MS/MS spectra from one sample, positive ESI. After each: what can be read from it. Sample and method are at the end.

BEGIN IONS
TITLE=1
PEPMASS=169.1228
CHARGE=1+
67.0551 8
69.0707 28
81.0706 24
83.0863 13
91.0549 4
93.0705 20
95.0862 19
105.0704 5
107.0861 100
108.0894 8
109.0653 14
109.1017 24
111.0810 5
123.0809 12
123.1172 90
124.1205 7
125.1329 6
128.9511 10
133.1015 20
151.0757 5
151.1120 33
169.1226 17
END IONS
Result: Losses: H2O (water) to 151.1120, CH2O2 (formic acid (or H2O + CO)) to 123.1172. C10H16O2, [M+H]+: Geranic acid or an isomer (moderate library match). C(C=C(C)C)CC(C)=CC(=O)O Could also be 6-[(2Z)-pent-2-en-1-yl]oxan-2-one (CCC=CCC1CCCC(=O)O1). (Lipids and lipid-like molecules / Prenol lipids). Retention time: 1866 s.

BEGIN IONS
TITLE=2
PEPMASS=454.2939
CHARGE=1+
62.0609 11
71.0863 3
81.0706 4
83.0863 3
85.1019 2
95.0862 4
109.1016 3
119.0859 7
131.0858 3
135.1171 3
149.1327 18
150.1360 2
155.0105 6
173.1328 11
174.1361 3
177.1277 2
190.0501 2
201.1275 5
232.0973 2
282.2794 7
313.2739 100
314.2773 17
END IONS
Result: Assigned ions: 313.2739 C19H37O3+, 149.1327 C11H17+, 119.0859 C9H11+, 62.0609 C2H8NO+. [M+H]+ of LPE 16:0, C21H44NO7P (rule-based lipid annotation). Branching and the place of the chain on the backbone are not determined. Retention time: 2408 s.

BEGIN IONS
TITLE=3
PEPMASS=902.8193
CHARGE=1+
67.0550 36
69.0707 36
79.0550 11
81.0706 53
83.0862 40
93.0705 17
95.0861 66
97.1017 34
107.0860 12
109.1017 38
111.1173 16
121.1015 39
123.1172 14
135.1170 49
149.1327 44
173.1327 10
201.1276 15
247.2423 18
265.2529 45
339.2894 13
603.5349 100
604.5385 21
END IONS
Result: Assigned ions: 603.5349 C39H71O4+, 265.2529 C18H33O+, 149.1327 C11H17+, 95.0861 C7H11+, 83.0862 C6H11+, 81.0706 C6H9+. [M+NH4]+ of TG 54:3, C57H104O6 (rule-based lipid annotation). Retention time: 2377 s.

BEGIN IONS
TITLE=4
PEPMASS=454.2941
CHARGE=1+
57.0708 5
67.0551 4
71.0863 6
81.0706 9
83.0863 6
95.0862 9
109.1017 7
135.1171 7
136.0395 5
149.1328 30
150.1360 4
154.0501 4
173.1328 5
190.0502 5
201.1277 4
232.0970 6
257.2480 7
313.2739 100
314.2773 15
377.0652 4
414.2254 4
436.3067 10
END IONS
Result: Fragment formulas: 313.2739 C19H37O3+, 149.1328 C11H17+, 95.0862 C7H11+, 81.0706 C6H9+. Level 3: LPE 16:0 | C21H44NO7P | [M+H]+. Retention time: 2386 s.

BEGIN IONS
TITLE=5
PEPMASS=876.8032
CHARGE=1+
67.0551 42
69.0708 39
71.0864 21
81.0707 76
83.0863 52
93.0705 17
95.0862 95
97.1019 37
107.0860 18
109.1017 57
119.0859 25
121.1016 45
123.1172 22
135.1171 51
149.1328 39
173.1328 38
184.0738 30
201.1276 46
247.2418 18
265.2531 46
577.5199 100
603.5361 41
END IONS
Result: Assigned ions: 577.5199 C37H69O4+, 265.2531 C18H33O+, 109.1017 C8H13+, 95.0862 C7H11+, 83.0863 C6H11+, 81.0707 C6H9+. Level 3: TG 52:2 | C55H102O6 | [M+NH4]+. Retention time: 2503 s.

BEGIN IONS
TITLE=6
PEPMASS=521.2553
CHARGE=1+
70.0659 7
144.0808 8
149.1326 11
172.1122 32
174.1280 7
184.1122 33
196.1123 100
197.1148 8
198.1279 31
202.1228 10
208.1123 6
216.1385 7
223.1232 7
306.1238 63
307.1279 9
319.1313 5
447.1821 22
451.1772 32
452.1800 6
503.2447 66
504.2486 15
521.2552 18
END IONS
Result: The precursor loses H2O (water) to 503.2447. C32H32N4O3, [M+H]+: CC1C(C)(C)N2c3ccccc3C3(O)CC4C(=O)N5C=CC(C)(C)c6[nH]c7ccccc7c6C=C5C(=O)N4C123 or an isomer (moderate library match). Retention time: 2232 s.

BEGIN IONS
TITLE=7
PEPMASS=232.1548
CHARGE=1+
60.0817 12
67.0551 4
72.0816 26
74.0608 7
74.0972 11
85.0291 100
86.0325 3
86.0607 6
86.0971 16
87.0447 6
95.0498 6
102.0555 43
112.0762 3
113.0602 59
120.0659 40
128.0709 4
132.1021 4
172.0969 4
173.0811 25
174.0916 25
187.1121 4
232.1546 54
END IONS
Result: Assigned ions: 113.0602 C6H9O2+, 85.0291 C4H5O2+. [M+H]+ of CAR 4:0, C11H21NO4 (rule-based lipid annotation). Retention time: 323 s.

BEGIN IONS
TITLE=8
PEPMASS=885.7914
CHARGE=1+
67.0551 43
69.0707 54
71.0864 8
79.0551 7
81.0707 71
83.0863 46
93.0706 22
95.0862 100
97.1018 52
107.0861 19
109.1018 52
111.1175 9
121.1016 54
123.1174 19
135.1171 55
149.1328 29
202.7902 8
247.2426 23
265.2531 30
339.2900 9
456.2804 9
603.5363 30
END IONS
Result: Fragment formulas: 95.0862 C7H11+, 81.0707 C6H9+. C57H104O6, seen as [M+H]+: TG 54:3. Compound class: triacylglycerol. Retention time: 971 s.

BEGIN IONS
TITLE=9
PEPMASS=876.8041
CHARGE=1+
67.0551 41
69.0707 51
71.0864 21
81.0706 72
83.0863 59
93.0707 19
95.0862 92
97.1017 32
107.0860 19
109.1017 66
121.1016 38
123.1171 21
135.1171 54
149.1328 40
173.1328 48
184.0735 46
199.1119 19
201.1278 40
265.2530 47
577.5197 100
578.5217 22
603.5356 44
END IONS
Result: Fragments: 577.5197 C37H69O4+, 95.0862 C7H11+. Level 3: TG 52:2 | C55H102O6 | [M+NH4]+. Retention time: 2461 s.

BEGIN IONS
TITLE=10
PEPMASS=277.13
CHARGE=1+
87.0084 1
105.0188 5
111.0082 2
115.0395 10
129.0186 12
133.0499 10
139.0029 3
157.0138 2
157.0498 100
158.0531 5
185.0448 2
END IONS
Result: Main product ions: 157.0498 C7H9O4+, 129.0186 C5H5O4+. Putatively Triethyl citrate (C12H20O7, [M+H]+): CCOC(=O)CC(O)(CC(=O)OCC)C(=O)OCC. Retention time: 42 s.

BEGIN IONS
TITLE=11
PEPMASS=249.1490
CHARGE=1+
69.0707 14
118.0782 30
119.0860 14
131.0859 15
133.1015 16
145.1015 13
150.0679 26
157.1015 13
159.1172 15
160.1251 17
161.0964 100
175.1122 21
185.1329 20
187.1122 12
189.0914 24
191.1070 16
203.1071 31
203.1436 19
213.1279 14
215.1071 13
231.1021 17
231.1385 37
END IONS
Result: Level 3: C15H20O3 | [M+H]+ | parthenolide or isomer | C1CC(C)=CCCC2(C)OC2C2OC(=O)C(=C)C12 The spectrum does not separate it from Damsin (C=C1C(=O)OC2C1CCC(C)C1CCC(=O)C12C). (Lipids and lipid-like molecules > Prenol lipids). Retention time: 1853 s.

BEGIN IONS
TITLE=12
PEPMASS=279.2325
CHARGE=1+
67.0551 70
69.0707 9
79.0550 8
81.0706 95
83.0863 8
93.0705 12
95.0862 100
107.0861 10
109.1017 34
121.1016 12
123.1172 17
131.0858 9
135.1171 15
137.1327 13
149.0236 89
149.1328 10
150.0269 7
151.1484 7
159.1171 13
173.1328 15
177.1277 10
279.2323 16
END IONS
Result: Fragments: 137.1327 C10H17+, 123.1172 C9H15+, 109.1017 C8H13+, 95.0862 C7H11+, 81.0706 C6H9+, 67.0551 C5H7+. C18H30O2, seen as [M+H]+: FA 18:3. The chain is known only by its carbons and double bonds. Retention time: 2468 s.

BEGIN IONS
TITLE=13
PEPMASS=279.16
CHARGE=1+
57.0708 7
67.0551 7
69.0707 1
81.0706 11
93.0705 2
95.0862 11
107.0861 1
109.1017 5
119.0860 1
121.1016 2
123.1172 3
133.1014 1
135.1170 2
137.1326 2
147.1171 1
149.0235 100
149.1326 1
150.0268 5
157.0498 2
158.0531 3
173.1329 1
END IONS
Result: Fragment formulas: 149.0235 C8H5O3+, 109.1017 C8H13+, 95.0862 C7H11+, 81.0706 C6H9+, 67.0551 C5H7+, 57.0708 C4H9+. Level 3: C16H22O4 | [M+H]+ | Dibutyl phthalate or isomer | CCCCOC(=O)c1ccccc1C(=O)OCCCC The isomer Diisobutyl phthalate (CC(C)COC(=O)c1ccccc1C(=O)OCC(C)C) fits about as well. Belongs to Benzene and substituted derivatives. Retention time: 2449 s.

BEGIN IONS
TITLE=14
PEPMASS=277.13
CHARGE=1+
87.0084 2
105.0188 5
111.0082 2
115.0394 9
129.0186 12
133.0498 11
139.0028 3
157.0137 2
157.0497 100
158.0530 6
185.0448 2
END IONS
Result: Main product ions: 157.0497 C7H9O4+, 133.0498 C5H9O4+, 129.0186 C5H5O4+, 115.0394 C5H7O3+, 111.0082 C5H3O3+, 105.0188 C3H5O4+. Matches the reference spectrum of Triethyl citrate. Formula C12H20O7, ion [M+H]+, structure CCOC(=O)CC(O)(CC(=O)OCC)C(=O)OCC. Class: Carboxylic acids and derivatives. Retention time: 1 s.

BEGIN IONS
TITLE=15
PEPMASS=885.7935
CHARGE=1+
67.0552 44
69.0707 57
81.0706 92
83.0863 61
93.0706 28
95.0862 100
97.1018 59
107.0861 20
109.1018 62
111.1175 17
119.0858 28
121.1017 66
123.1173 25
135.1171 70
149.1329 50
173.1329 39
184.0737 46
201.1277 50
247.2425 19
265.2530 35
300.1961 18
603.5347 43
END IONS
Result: Level 3: C57H104O6 | [M+H]+ | TG 54:3 or isomer. Retention time: 2541 s.

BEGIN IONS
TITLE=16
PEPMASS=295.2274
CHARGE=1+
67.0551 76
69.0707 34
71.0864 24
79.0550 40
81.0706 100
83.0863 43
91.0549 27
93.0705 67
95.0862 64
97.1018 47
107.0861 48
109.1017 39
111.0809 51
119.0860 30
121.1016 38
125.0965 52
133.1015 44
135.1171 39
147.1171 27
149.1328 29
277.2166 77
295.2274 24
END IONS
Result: Assigned ions: 277.2166 C18H29O2+, 81.0706 C6H9+. FA 18:3;O, C18H30O3, [M+H]+ (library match). Belongs to fatty acid. Retention time: 2515 s.

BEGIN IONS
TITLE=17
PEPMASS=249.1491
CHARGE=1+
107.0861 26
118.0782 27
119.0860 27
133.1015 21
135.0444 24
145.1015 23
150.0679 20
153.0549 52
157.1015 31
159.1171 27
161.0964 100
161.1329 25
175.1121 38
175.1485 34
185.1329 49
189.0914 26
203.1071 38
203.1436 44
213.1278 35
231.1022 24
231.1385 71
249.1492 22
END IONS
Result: The precursor loses H2O (water) to 231.1385, C4H8O2 (C4H8O2) to 161.0964. Formula C15H20O3, ion [M+H]+. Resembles parthenolide (C=C1C(=O)OC2C1CCC(C)=CCCC1(C)OC21) but not peak for peak; possibly an isomer. The spectrum does not separate it from Damsin (C=C1C(=O)OC2C1CCC(C)C1CCC(=O)C12C). (Lipids and lipid-like molecules / Prenol lipids). Retention time: 1875 s.

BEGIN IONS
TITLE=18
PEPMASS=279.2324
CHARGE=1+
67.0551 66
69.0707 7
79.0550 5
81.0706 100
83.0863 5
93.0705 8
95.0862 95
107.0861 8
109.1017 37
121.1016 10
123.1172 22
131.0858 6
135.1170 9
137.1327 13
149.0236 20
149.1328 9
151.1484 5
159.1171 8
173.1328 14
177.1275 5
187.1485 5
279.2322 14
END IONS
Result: Main product ions: 109.1017 C8H13+, 95.0862 C7H11+, 81.0706 C6H9+, 67.0551 C5H7+. Lipid FA 18:3 (C18H30O2, [M+H]+), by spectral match. The chain is known only by its carbons and double bonds. Compound class: fatty acid. Retention time: 2489 s.

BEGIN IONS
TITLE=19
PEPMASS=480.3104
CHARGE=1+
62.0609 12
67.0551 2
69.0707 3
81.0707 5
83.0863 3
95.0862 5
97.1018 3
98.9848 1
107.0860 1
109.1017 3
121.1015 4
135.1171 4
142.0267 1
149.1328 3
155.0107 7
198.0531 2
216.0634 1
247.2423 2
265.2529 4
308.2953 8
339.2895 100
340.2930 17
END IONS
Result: Main product ions: 339.2895 C21H39O3+, 62.0609 C2H8NO+. LPE 18:1, C23H46NO7P, [M+H]+; lysophosphatidylethanolamine by its class-specific fragments. Retention time: 2471 s.

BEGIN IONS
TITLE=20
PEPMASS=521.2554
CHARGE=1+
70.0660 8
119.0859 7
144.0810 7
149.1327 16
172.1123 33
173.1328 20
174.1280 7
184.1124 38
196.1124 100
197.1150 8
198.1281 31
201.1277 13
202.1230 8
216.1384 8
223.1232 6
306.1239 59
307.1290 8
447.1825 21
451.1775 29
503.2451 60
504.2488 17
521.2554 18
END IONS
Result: Peaks explained: 503.2451 C32H31N4O2+, 306.1239 C18H16N3O2+, 198.1281 C14H16N+, 196.1124 C14H14N+, 184.1124 C13H14N+, 172.1123 C12H14N+. C32H32N4O3, [M+H]+: OC12CC3C(=O)N4C=CC(C)(C)c5[nH]c6ccccc6c5C=C4C(=O)N3C13C(C)C(C)(C)N3c1ccccc12 or an isomer (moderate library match). Retention time: 2211 s.

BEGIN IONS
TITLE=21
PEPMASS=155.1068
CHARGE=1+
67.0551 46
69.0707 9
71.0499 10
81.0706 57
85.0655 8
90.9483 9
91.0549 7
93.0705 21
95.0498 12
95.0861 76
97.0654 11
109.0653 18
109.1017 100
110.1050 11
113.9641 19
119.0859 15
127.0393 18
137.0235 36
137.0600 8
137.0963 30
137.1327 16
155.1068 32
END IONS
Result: Main product ions: 109.1017 C8H13+, 95.0861 C7H11+, 81.0706 C6H9+, 67.0551 C5H7+. C9H14O2, [M+H]+: FA 9:2 or an isomer (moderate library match). The chain is known only by its carbons and double bonds. (fatty acid). Retention time: 1443 s.

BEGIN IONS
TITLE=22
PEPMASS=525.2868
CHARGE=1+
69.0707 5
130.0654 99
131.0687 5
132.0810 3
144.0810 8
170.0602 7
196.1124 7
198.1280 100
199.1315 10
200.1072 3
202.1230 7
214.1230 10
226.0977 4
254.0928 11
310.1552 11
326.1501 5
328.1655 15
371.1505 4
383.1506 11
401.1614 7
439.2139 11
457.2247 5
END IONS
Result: Characteristic ions: 130.0654 indolylmethyl (quinolinium). Level 3: C32H36N4O3 | [M+H]+ | C=CC(C)(C)c1[nH]c2ccccc2c1CC1NC(=O)C2CC3(O)c4cccc(CC=C(C)C)c4NC3N2C1=O or isomer. Class: Organoheterocyclic compounds > Indoles and derivatives. Retention time: 2424 s.

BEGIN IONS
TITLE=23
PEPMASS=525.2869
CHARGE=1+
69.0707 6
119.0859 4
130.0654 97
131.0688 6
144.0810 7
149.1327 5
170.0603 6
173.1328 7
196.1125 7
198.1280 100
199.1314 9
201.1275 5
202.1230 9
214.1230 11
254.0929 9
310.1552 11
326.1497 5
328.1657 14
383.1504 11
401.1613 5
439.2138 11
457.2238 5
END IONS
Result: Marker ions: 130.0654 indolylmethyl (quinolinium). C32H36N4O3, [M+H]+: C=CC(C)(C)c1[nH]c2ccccc2c1CC1NC(=O)C2CC3(O)c4cccc(CC=C(C)C)c4NC3N2C1=O or an isomer (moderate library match). Compound class: Organoheterocyclic compounds / Indoles and derivatives. Retention time: 2404 s.

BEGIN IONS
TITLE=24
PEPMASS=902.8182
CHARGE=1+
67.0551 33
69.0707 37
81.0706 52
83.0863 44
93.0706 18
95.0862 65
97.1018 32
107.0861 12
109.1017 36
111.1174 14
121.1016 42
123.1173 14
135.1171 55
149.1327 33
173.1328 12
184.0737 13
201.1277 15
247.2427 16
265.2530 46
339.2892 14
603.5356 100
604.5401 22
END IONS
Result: Peaks explained: 603.5356 C39H71O4+, 265.2530 C18H33O+, 95.0862 C7H11+, 81.0706 C6H9+. Level 3: TG 54:3 | C57H104O6 | [M+NH4]+. Retention time: 2355 s.

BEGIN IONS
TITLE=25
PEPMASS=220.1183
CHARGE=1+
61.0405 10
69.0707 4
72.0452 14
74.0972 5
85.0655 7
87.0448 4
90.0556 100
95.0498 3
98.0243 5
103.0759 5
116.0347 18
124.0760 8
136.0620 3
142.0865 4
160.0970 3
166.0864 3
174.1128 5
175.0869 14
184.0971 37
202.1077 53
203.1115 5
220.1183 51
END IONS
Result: Fragments: 202.1077 C9H16NO4+, 184.0971 C9H14NO3+, 90.0556 C3H8NO2+. pantothenic acid, C9H17NO5, [M+H]+, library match (level 2). SMILES CC(C)(CO)C(O)C(=O)NCCC(=O)O. Retention time: 316 s.

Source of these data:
Source: Aspergillus aculeatus
Instrument: Q Exactive
Dataset: FAC-MS A terreus
MassIVE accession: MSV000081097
